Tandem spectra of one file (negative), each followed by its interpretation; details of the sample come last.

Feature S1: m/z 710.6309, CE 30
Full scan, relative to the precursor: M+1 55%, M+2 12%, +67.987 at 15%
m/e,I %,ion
83.0463,5,
100.0829,4,
102.1135,4,
132.8567,4,
135.1250,4,
181.0044,4,
205.7579,4,
265.2167,31,C17H29O2-
266.2488,6,C17H32NO-
348.2154,5,
366.3734,12,C24H48NO-
367.3576,20,C24H47O2-
396.3697,5,
406.1909,5,
406.2225,5,
408.3846,6,C26H50NO2-
410.4006,44,C26H52NO2-
422.4008,34,C27H52NO2-
628.6021,8,C42H78NO2- (loss of CH6O4)
646.6171,6,C42H80NO3- (loss of CH2O2 + H2O)
664.6240,100,C42H82NO4- (loss of CH2O2)
Annotation: Ion formula C43H84NO6-; adduct and structure open. Retention time: 13.3 min.

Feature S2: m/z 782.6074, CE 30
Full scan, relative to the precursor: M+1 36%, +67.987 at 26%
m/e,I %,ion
100.9333,10,
102.9563,7,
112.9766,4,
112.9852,4,
133.8927,4,
158.9751,7,
199.2222,3,
220.0815,4,
238.9312,13,
256.7701,5,
263.0266,4,
277.2185,4,
279.2329,100,C18H31O2-
306.9196,6,
344.7426,4,
406.9409,4,
499.3946,4,C29H56O4P-
520.3756,8,C27H55NO6P-
Annotation: Ion C45H85NO7P-, likely [M-H]- of C45H86NO7P; structure open. Retention time: 13.3 min.

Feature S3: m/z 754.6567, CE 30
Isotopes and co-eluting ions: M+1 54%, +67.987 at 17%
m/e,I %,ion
265.2163,7,C17H29O2-
279.2328,100,C18H31O2-
411.3846,31,C26H51O3-
454.4271,14,C28H56NO3-
466.4270,8,C29H56NO3-
470.6765,4,
492.3452,5,
708.6509,88,C44H86NO5- (loss of CH2O2)
Annotation: Ion formula C45H88NO7-; adduct and structure open. Retention time: 13.4 min.

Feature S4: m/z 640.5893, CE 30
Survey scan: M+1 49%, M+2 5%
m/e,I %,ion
141.1099,12,
160.1147,12,
209.2135,12,
364.3589,19,C24H46NO-
406.1614,11,
406.3632,13,
527.1787,12,
557.3642,12,
594.5815,100,C38H76NO3- (loss of CH2O2)
Annotation: Ion formula C39H78NO5-; adduct and structure open. Retention time: 13.3 min.

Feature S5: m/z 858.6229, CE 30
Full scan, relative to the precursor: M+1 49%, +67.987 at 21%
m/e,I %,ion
279.2328,100,C18H31O2-
281.2487,12,C18H33O2-
309.2799,5,C20H37O2-
311.2956,44,C20H39O2-
536.3716,5,C27H55NO7P-
798.6035,9,C45H85NO8P- (loss of C2H4O2)
Annotation: Fragments are those of a phosphatidylcholine. Mass fits PC 18:2_20:0, C46H88NO8P, as [M+HCOO]-. Retention time: 13.4 min.

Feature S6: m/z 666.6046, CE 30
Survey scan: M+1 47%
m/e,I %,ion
80.9931,5,
205.1186,5,
209.1908,12,C14H25O-
235.2073,8,C16H27O-
298.2289,5,
315.9266,5,
321.8783,5,
349.3478,8,C24H45O-
363.8721,5,
366.3740,9,C24H48NO-
378.1264,5,
392.3896,33,C26H50NO-
588.5745,6,C39H74NO2- (loss of C2H6O3)
590.5883,20,C39H76NO2- (loss of C2H4O3)
620.5986,100,C40H78NO3- (loss of CH2O2)
Annotation: Ion formula C41H80NO5-; adduct and structure open. Retention time: 13.3 min.

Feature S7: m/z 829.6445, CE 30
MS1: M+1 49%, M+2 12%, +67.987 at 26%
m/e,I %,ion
78.9586,4,
168.0428,24,C4H11NO4P-
279.2328,7,C18H31O2-
280.2359,5,
281.2487,4,C18H33O2-
282.2514,3,
301.1657,7,
769.6223,100,C44H86N2O6P- (loss of C2H4O2)
Annotation: [M+HCOO]- of SM 40:2;O2, C45H89N2O6P (rule-based lipid annotation). Retention time: 13.3 min.

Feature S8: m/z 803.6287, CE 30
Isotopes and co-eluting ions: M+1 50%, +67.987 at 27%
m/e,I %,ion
78.9585,3,
168.0429,18,C4H11NO4P-
743.6069,100,C42H84N2O6P- (loss of C2H4O2)
Annotation: Lipid: SM 38:1;O2 (C43H87N2O6P, [M+HCOO]-). Retention time: 13.3 min.

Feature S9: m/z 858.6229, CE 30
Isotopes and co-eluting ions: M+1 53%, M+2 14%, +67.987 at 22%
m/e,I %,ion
279.2327,100,C18H31O2-
281.2487,14,C18H33O2-
309.2795,6,C20H37O2-
311.2953,34,C20H39O2-
536.3712,4,C27H55NO7P-
798.6014,6,C45H85NO8P- (loss of C2H4O2)
Annotation: Fragments are those of a phosphatidylcholine. Mass fits PC 18:2_20:0, C46H88NO8P, as [M+HCOO]-. Retention time: 13.3 min.

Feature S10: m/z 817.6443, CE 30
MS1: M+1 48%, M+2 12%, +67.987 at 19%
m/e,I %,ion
78.9585,4,O3P-
168.0430,21,C4H11NO4P-
279.2326,3,
280.2357,4,
757.6224,100,C43H86N2O6P- (loss of C2H4O2)
Annotation: Level 3: SM 39:1;O2 | C44H89N2O6P | [M+HCOO]-. Retention time: 13.3 min.

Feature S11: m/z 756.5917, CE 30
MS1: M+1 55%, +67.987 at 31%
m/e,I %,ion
279.2328,100,C18H31O2-
280.2360,3,
281.2486,73,C18H33O2-
476.3508,4,C25H51NO5P-
492.3468,5,C25H51NO6P-
494.3611,6,C25H53NO6P-
710.6591,4,
756.5880,5,C43H83NO7P- precursor
Annotation: Ion C43H83NO7P-, likely [M-H]- of C43H84NO7P; structure open. Likely class: Glycerophospholipids. Retention time: 13.3 min.

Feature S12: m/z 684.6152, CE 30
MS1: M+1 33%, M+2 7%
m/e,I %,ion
272.2587,10,C16H34NO2-
383.3537,3,
408.3835,4,C26H50NO2-
620.5989,4,
638.6086,100,C40H80NO4- (loss of CH2O2)
Annotation: Ion formula C41H82NO6-; adduct and structure open. Likely class: Sphingolipids. Retention time: 13.3 min.

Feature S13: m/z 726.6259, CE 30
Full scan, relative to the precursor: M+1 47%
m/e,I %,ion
253.2169,3,
265.2176,4,
279.2328,17,C18H31O2-
337.3469,5,C23H45O-
382.3694,6,C24H48NO2-
383.3528,26,C24H47O3-
424.3812,5,C26H50NO3-
426.3950,14,C26H52NO3-
438.3947,16,C27H52NO3-
680.6195,100,C42H82NO5- (loss of CH2O2)
Annotation: Ion formula C43H84NO7-; adduct and structure open. Likely class: Sphingolipids. Retention time: 13.2 min.

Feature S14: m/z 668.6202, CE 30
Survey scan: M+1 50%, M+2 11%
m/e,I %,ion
178.1805,7,
189.1138,6,C9H17O4-
189.8345,6,
234.8361,6,
349.3484,9,C24H45O-
367.3576,8,C24H47O2-
392.3891,24,C26H50NO-
465.6536,7,
574.5923,10,C39H76NO- (loss of C2H6O4)
590.5901,13,C39H76NO2- (loss of C2H6O3)
621.0731,7,
622.6147,100,C40H80NO3- (loss of CH2O2)
645.6431,7,
Annotation: Ion formula C41H82NO5-; adduct and structure open. Retention time: 13.4 min.

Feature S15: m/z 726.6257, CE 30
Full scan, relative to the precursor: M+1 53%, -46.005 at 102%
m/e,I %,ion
154.0066,6,
200.8089,6,
224.2064,6,
279.2329,25,C18H31O2-
335.3136,6,
383.3525,32,C24H47O3-
406.4159,7,
426.3970,11,C26H52NO3-
438.3951,13,C27H52NO3-
680.6193,100,C42H82NO5- (loss of CH2O2)
Annotation: Ion formula C43H84NO7-; adduct and structure open. Retention time: 13.4 min.

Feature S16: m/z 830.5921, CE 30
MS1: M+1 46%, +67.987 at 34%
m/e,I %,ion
168.0431,22,C4H11NO4P-
279.2327,100,C18H31O2-
281.2481,25,C18H33O2-
283.2642,30,C18H35O2-
769.6229,4,
770.6268,74,
Annotation: Ion C45H85NO10P-, likely [M+HCOO]- of C44H84NO8P; structure open. Retention time: 13.4 min.

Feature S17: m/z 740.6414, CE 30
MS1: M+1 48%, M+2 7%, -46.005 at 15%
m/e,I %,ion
265.2168,3,
279.2325,10,C18H31O2-
351.3628,6,C24H47O-
397.3683,31,C25H49O3-
422.3987,3,
440.4106,13,C27H54NO3-
452.4110,13,C28H54NO3-
694.6353,100,C43H84NO5- (loss of CH2O2)
694.7039,3,
Annotation: Ion formula C44H86NO7-; adduct and structure open. Likely class: Sphingolipids. Retention time: 13.2 min.

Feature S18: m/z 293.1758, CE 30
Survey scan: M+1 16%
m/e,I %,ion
192.1154,5,
220.1467,43,C14H20O2-•
221.1545,100,C14H21O2- (loss of C3H4O2)
236.1052,62,C13H16O4-•
Annotation: Formula only (level 4): ion C17H25O4-; adduct uncertain. Retention time: 13.4 min.

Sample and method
Source: Helicoverpa armigera
MS platform: Thermo Fusion Tribrid Orbitrap
Material: whole larvae
Time: early response (0.5-6 h)
Medium: artificial diet
Treatment: artificial diet (control)
Method: negative mode
This injection: sample source: Early
Dataset: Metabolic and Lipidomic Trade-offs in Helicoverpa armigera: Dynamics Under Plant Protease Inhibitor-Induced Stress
